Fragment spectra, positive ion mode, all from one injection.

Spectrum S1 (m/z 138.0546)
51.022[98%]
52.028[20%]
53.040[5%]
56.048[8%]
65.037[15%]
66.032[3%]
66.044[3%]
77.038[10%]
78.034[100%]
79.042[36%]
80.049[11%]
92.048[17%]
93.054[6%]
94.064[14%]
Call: The ion is C7H8NO2+. It comes off at 0.3 min.
Annotated peaks: 94.064 C6H8N+ (CO2 lost); 92.048 C6H6N+ (CH2O2 lost); 80.049 C5H6N+ (C2H2O2 lost); 78.034 C5H4N+ (C2H4O2 lost); 77.038 C6H5+ (CH3NO2 lost); 56.048 C3H6N+ (C4H2O2 lost); 53.040 C4H5+ (C3H3NO2 lost); 51.022 C4H3+ (C3H5NO2 lost)

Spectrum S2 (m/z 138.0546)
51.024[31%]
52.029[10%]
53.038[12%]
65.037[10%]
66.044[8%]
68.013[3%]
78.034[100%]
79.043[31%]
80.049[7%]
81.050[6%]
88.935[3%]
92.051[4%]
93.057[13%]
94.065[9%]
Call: The ion is C7H8NO2+. It comes off at 0.3 min.
Annotated peaks: 94.065 C6H8N+ (CO2 lost); 78.034 C5H4N+ (C2H4O2 lost); 53.038 C4H5+ (C3H3NO2 lost); 51.024 C4H3+ (C3H5NO2 lost)

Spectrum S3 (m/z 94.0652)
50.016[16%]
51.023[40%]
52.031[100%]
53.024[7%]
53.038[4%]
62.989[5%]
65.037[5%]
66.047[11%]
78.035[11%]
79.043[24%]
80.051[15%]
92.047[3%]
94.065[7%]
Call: The ion is C6H8N+. Class: Pyridines and derivatives. It comes off at 0.3 min.
Possible structures for C6H8N [M]+ (probability): N-Methylpyridinium, C[n+]1ccccc1 0.30; something else 0.70
Annotated peaks: 94.065 C6H8N+ (precursor); 80.051 C5H6N+ (CH2 lost); 78.035 C5H4N+ (CH4 lost); 51.023 C4H3+ (C2H5N lost)

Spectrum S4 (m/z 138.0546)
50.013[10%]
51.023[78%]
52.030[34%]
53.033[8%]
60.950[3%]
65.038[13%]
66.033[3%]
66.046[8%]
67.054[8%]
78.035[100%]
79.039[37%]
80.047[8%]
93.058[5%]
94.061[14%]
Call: The ion is C7H8NO2+. It comes off at 0.3 min.
Annotated peaks: 78.035 C5H4N+ (C2H4O2 lost); 67.054 C5H7+ (C2HNO2 lost); 65.038 C5H5+ (C2H3NO2 lost); 51.023 C4H3+ (C3H5NO2 lost)

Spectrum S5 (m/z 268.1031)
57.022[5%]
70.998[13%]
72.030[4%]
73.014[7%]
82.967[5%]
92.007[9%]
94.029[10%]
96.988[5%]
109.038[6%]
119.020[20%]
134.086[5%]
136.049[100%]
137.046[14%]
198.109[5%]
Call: Ion C10H14N5O4+, likely [M+H]+ of C10H13N5O4; structure open. It comes off at 0.4 min.
Annotated peaks: 137.046 C5H5N4O+; 136.049 C6H6N3O+; 94.029 C5H4NO+

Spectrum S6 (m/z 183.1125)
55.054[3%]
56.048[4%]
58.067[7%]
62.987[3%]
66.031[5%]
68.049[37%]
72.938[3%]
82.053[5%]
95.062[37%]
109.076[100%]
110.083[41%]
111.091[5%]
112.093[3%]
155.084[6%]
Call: The ion is C9H15N2O2+. It comes off at 0.5 min.
Annotated peaks: 111.091 C6H11N2+ (C3H4O2 lost); 109.076 C6H9N2+ (C3H6O2 lost); 95.062 C5H7N2+ (C4H8O2 lost); 68.049 C4H6N+

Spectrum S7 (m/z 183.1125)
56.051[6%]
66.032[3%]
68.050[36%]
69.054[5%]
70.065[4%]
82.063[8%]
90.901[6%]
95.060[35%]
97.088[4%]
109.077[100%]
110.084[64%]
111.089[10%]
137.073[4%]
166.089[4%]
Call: The ion is C9H15N2O2+. It comes off at 0.5 min.
Annotated peaks: 109.077 C6H9N2+ (C3H6O2 lost); 95.060 C5H7N2+ (C4H8O2 lost); 70.065 C4H8N+; 68.050 C4H6N+

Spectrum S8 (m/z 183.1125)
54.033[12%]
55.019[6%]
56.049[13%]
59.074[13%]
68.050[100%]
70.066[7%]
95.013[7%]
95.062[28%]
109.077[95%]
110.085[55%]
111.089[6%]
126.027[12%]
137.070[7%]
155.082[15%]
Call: The ion is C9H15N2O2+. It comes off at 0.5 min.
Annotated peaks: 155.082 C7H11N2O2+ (C2H4 lost); 137.070 C7H9N2O+ (C2H6O lost); 109.077 C6H9N2+ (C3H6O2 lost); 95.013 C5H3O2+ (C4H12N2 lost); 70.066 C4H8N+; 68.050 C4H6N+; 56.049 C3H6N+; 55.019 C3H3O+; 54.033 C3H4N+

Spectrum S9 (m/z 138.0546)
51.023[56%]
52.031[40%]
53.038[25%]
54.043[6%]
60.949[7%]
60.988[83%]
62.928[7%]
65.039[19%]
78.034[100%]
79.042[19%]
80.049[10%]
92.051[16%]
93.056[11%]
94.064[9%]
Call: The ion is C7H8NO2+. Class: Pyridines and derivatives. It comes off at 1.0 min.
Annotated peaks: 94.064 C6H8N+ (CO2 lost); 80.049 C5H6N+ (C2H2O2 lost); 78.034 C5H4N+ (C2H4O2 lost); 65.039 C5H5+ (C2H3NO2 lost); 53.038 C4H5+ (C3H3NO2 lost); 51.023 C4H3+ (C3H5NO2 lost)

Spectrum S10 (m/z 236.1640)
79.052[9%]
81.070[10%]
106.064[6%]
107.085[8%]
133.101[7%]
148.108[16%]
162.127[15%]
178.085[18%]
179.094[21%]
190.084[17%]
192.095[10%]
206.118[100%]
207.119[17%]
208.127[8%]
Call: The ion is C14H22NO2+. It comes off at 1.4 min.
Annotated peaks: 206.118 C12H16NO2+ (C2H6 lost); 178.085 C10H12NO2+ (C4H10 lost); 162.127 C11H16N+ (C3H6O2 lost); 133.101 C10H13+; 107.085 C8H11+; 106.064 C7H8N+; 81.070 C6H9+

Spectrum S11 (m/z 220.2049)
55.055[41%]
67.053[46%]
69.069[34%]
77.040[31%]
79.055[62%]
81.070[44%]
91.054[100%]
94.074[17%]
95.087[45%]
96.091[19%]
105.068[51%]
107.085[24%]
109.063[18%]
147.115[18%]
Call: The ion is C15H26N+. It comes off at 1.6 min.
Annotated peaks: 107.085 C8H11+; 105.068 C8H9+; 95.087 C7H11+; 91.054 C7H7+; 81.070 C6H9+; 79.055 C6H7+; 69.069 C5H9+; 67.053 C5H7+; 55.055 C4H7+

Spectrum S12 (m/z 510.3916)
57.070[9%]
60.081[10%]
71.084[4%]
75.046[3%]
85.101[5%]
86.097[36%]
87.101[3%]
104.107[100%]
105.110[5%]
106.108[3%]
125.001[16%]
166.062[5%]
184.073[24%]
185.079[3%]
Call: C26H56NO6P, seen as [M+H]+: LPC O-18:0. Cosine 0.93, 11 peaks. It comes off at 3.4 min.
Annotated peaks: 184.073 C5H15NO4P+; 125.001 C2H6O4P+; 104.107 C5H14NO+; 86.097 C5H12N+; 85.101 C6H13+; 60.081 C3H10N+; 57.070 C4H9+

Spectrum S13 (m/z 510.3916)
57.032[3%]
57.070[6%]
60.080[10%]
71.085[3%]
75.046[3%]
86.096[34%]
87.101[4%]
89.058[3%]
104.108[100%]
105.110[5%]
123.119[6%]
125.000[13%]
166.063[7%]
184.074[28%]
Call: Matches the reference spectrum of LPC O-18:0: C26H56NO6P, ion [M+H]+. The spectrum gives chain length, not branching or attachment site. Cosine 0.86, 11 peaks. It comes off at 3.6 min.
Annotated peaks: 125.000 C2H6O4P+; 104.108 C5H14NO+; 86.096 C5H12N+; 71.085 C5H11+; 60.080 C3H10N+; 57.070 C4H9+

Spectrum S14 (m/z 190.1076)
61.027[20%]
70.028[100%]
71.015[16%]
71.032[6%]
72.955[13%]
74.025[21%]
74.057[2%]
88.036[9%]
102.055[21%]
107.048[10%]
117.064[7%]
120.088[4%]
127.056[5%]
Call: The ion is C8H16NO4+. It comes off at 3.7 min.
Annotated peaks: 107.048 C7H7O+ (CH9NO3 lost); 102.055 C4H8NO2+ (C4H8O2 lost); 74.025 C2H4NO2+; 70.028 C3H4NO+; 61.027 C2H5O2+

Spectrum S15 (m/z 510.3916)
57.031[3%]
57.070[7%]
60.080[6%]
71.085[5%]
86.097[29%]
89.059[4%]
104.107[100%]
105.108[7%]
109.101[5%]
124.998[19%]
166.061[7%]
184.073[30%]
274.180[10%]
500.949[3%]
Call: Tentative: LPC O-18:0 (C26H56NO6P, [M+H]+). The spectrum gives chain length, not branching or attachment site. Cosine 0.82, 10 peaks. It comes off at 3.9 min.
Annotated peaks: 184.073 C5H15NO4P+; 124.998 C2H6O4P+; 104.107 C5H14NO+; 86.097 C5H12N+; 71.085 C5H11+; 60.080 C3H10N+; 57.070 C4H9+

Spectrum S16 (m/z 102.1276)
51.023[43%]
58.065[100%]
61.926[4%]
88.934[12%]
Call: Ion C6H16N+, likely [M+H]+ of C6H15N; structure open. It comes off at 4.0 min.
Possible structures for C6H15N [M+H]+ (probability): Triethylamine, CCN(CC)CC 0.38; 1,3-Dimethylbutylamine, CC(C)CC(C)N 0.10; Dipropylamine, CCCNCCC 0.10; N,N-dimethylbutylamine, CCCCN(C)C 0.07; something else 0.35
Annotated peaks: 58.065 C3H8N+ (C3H8 lost)

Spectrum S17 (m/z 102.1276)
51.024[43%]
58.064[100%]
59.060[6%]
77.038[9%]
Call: Ion C6H16N+, likely [M+H]+ of C6H15N; structure open. Class: Organonitrogen compounds. It comes off at 4.0 min.
Possible structures for C6H15N [M+H]+ (probability): Triethylamine, CCN(CC)CC 0.38; Dipropylamine, CCCNCCC 0.10; 1,3-Dimethylbutylamine, CC(C)CC(C)N 0.10; N,N-dimethylbutylamine, CCCCN(C)C 0.07; something else 0.35
Annotated peaks: 58.064 C3H8N+ (C3H8 lost)

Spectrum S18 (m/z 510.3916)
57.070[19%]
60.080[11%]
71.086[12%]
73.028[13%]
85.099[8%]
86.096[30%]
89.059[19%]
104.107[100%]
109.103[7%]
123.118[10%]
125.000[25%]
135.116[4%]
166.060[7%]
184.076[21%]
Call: [M+H]+ of C26H56NO6P. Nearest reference: LPC O-18:0; the fit is partial. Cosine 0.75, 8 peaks. It comes off at 4.0 min.
Annotated peaks: 125.000 C2H6O4P+; 104.107 C5H14NO+; 86.096 C5H12N+; 71.086 C5H11+; 60.080 C3H10N+; 57.070 C4H9+

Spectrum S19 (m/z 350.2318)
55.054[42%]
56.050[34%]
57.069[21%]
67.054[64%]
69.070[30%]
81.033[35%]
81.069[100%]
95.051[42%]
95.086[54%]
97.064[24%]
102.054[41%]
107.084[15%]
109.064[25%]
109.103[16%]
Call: The ion is C20H32NO4+. It comes off at 4.2 min.
Annotated peaks: 109.064 C7H9O+; 107.084 C8H11+; 102.054 C4H8NO2+; 97.064 C6H9O+; 95.086 C7H11+; 81.069 C6H9+; 81.033 C5H5O+; 69.070 C5H9+; 67.054 C5H7+; 57.069 C4H9+; 56.050 C3H6N+; 55.054 C4H7+

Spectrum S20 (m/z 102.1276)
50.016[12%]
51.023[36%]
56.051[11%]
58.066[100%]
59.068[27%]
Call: Ion C6H16N+, likely [M+H]+ of C6H15N; structure open. It comes off at 4.3 min.
Possible structures for C6H15N [M+H]+ (probability): Triethylamine, CCN(CC)CC 0.30; N,N-dimethylbutylamine, CCCCN(C)C 0.13; Dipropylamine, CCCNCCC 0.08; hexylamine, CCCCCCN 0.07; something else 0.42
Annotated peaks: 58.066 C3H8N+ (C3H8 lost)

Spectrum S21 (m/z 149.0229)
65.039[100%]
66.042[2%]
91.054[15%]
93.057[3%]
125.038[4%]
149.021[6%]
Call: The ion is C8H5O3+. It comes off at 4.5 min.
Annotated peaks: 65.039 C5H5+ (C3O3 lost)

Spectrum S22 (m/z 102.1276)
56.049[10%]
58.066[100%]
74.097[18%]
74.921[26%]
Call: Ion C6H16N+, likely [M+H]+ of C6H15N; structure open. It comes off at 5.0 min.
Possible structures for C6H15N [M+H]+ (probability): Triethylamine, CCN(CC)CC 0.38; hexylamine, CCCCCCN 0.12; 1,3-Dimethylbutylamine, CC(C)CC(C)N 0.09; N,N-dimethylbutylamine, CCCCN(C)C 0.06; something else 0.35
Annotated peaks: 74.097 C4H12N+ (C2H4 lost); 58.066 C3H8N+ (C3H8 lost)

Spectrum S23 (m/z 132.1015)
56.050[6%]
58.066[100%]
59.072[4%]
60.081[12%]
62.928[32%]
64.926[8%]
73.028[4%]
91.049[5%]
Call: The ion is C6H14NO2+. It comes off at 5.4 min.
Possible structures (probability): Beta-alanine betaine, C[N+](C)(C)CCC(=O)[O-] as [M]+ 0.26; Alanine betaine, CC(C(=O)[O-])[N+](C)(C)C as [M+H]+ 0.06; (3-hydroxy-2-oxopropyl)-trimethylazanium, C[N+](C)(C)CC(=O)CO as [M]+ 0.06; (2-methoxy-2-oxoethyl)-trimethylazanium, COC(=O)C[N+](C)(C)C as [M]+ 0.04; something else 0.58
Annotated peaks: 73.028 C3H5O2+ (C3H9N lost); 60.081 C3H10N+ (C3H4O2 lost); 58.066 C3H8N+ (C3H6O2 lost); 56.050 C3H6N+ (C3H8O2 lost)

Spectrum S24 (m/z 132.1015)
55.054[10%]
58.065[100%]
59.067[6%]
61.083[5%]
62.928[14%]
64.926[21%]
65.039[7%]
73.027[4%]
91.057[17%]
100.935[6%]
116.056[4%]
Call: The ion is C6H14NO2+. It comes off at 5.5 min.
Possible structures (probability): Beta-alanine betaine, C[N+](C)(C)CCC(=O)[O-] as [M]+ 0.26; Alanine betaine, CC(C(=O)[O-])[N+](C)(C)C as [M+H]+ 0.06; (3-hydroxy-2-oxopropyl)-trimethylazanium, C[N+](C)(C)CC(=O)CO as [M]+ 0.06; (2-methoxy-2-oxoethyl)-trimethylazanium, COC(=O)C[N+](C)(C)C as [M]+ 0.04; something else 0.58
Annotated peaks: 73.027 C3H5O2+ (C3H9N lost); 65.039 C5H5+ (CH9NO2 lost); 58.065 C3H8N+ (C3H6O2 lost); 55.054 C4H7+ (C2H7NO2 lost)

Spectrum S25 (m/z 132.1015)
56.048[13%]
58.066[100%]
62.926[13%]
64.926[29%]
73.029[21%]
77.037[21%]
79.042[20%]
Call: The ion is C6H14NO2+. It comes off at 5.6 min.
Possible structures (probability): Beta-alanine betaine, C[N+](C)(C)CCC(=O)[O-] as [M]+ 0.26; Alanine betaine, CC(C(=O)[O-])[N+](C)(C)C as [M+H]+ 0.06; (3-hydroxy-2-oxopropyl)-trimethylazanium, C[N+](C)(C)CC(=O)CO as [M]+ 0.06; (2-methoxy-2-oxoethyl)-trimethylazanium, COC(=O)C[N+](C)(C)C as [M]+ 0.04; something else 0.58
Annotated peaks: 73.029 C3H5O2+ (C3H9N lost); 58.066 C3H8N+ (C3H6O2 lost); 56.048 C3H6N+ (C3H8O2 lost)

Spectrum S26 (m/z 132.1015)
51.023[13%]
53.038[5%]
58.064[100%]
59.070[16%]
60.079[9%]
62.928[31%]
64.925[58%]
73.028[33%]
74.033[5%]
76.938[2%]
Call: The ion is C6H14NO2+. It comes off at 5.7 min.
Possible structures (probability): Beta-alanine betaine, C[N+](C)(C)CCC(=O)[O-] as [M]+ 0.26; Alanine betaine, CC(C(=O)[O-])[N+](C)(C)C as [M+H]+ 0.06; (3-hydroxy-2-oxopropyl)-trimethylazanium, C[N+](C)(C)CC(=O)CO as [M]+ 0.06; (2-methoxy-2-oxoethyl)-trimethylazanium, COC(=O)C[N+](C)(C)C as [M]+ 0.04; something else 0.58
Annotated peaks: 73.028 C3H5O2+ (C3H9N lost); 58.064 C3H8N+ (C3H6O2 lost); 53.038 C4H5+ (C2H9NO2 lost); 51.023 C4H3+ (C2H11NO2 lost)

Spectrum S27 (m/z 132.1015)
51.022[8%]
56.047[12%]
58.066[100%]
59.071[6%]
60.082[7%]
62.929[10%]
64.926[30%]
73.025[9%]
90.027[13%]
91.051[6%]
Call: The ion is C6H14NO2+. It comes off at 5.7 min.
Possible structures (probability): Beta-alanine betaine, C[N+](C)(C)CCC(=O)[O-] as [M]+ 0.26; Alanine betaine, CC(C(=O)[O-])[N+](C)(C)C as [M+H]+ 0.06; (3-hydroxy-2-oxopropyl)-trimethylazanium, C[N+](C)(C)CC(=O)CO as [M]+ 0.06; (2-methoxy-2-oxoethyl)-trimethylazanium, COC(=O)C[N+](C)(C)C as [M]+ 0.04; something else 0.58
Annotated peaks: 60.082 C3H10N+ (C3H4O2 lost); 58.066 C3H8N+ (C3H6O2 lost); 51.022 C4H3+ (C2H11NO2 lost)

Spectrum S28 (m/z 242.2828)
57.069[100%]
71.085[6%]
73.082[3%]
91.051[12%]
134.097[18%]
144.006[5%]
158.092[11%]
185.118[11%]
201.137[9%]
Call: The ion is C16H36N+. Class: Organonitrogen compounds. It comes off at 5.9 min.
Annotated peaks: 71.085 C5H11+; 57.069 C4H9+

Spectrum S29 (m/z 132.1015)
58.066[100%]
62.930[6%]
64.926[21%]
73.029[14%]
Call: The ion is C6H14NO2+. It comes off at 5.9 min.
Possible structures (probability): Beta-alanine betaine, C[N+](C)(C)CCC(=O)[O-] as [M]+ 0.26; Alanine betaine, CC(C(=O)[O-])[N+](C)(C)C as [M+H]+ 0.06; (3-hydroxy-2-oxopropyl)-trimethylazanium, C[N+](C)(C)CC(=O)CO as [M]+ 0.06; (2-methoxy-2-oxoethyl)-trimethylazanium, COC(=O)C[N+](C)(C)C as [M]+ 0.04; something else 0.58
Annotated peaks: 73.029 C3H5O2+ (C3H9N lost); 58.066 C3H8N+ (C3H6O2 lost)

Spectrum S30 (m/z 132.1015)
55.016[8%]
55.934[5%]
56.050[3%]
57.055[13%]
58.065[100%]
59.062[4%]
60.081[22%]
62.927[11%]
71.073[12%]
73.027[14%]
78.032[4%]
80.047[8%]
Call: The ion is C6H14NO2+. It comes off at 6.1 min.
Possible structures (probability): (2-hydroxy-3-oxopropyl)-trimethylazanium, C[N+](C)(C)CC(O)C=O as [M]+ 0.13; Beta-alanine betaine, C[N+](C)(C)CCC(=O)[O-] as [M]+ 0.12; something else 0.75
Annotated peaks: 73.027 C3H5O2+ (C3H9N lost); 60.081 C3H10N+ (C3H4O2 lost); 58.065 C3H8N+ (C3H6O2 lost)

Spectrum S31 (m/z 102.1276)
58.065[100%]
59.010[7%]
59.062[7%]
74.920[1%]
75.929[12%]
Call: Ion C6H16N+, likely [M+H]+ of C6H15N; structure open. It comes off at 6.1 min.
Possible structures for C6H15N [M+H]+ (probability): Triethylamine, CCN(CC)CC 0.38; 1,3-Dimethylbutylamine, CC(C)CC(C)N 0.14; Dipropylamine, CCCNCCC 0.08; hexylamine, CCCCCCN 0.07; something else 0.33
Annotated peaks: 58.065 C3H8N+ (C3H8 lost)

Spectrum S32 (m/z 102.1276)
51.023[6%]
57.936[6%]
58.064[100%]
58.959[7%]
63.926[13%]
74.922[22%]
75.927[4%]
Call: Ion C6H16N+, likely [M+H]+ of C6H15N; structure open. It comes off at 6.1 min.
Possible structures (probability): Triethylamine, CCN(CC)CC as [M+H]+ 0.38; trimethyl(propyl)azanium, CCC[N+](C)(C)C as [M]+ 0.04; something else 0.58
Annotated peaks: 58.064 C3H8N+ (C3H8 lost)

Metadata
Organism listed for the study: Marine sponges, algae and tunicates
Study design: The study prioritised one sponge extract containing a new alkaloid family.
Method: UPLC-QTOF MS/MS, Agilent 6545
Material: marine sponge n-BuOH extract
Extract: n-BuOH partition of EtOH extract
Project: Marine Specimens Lab
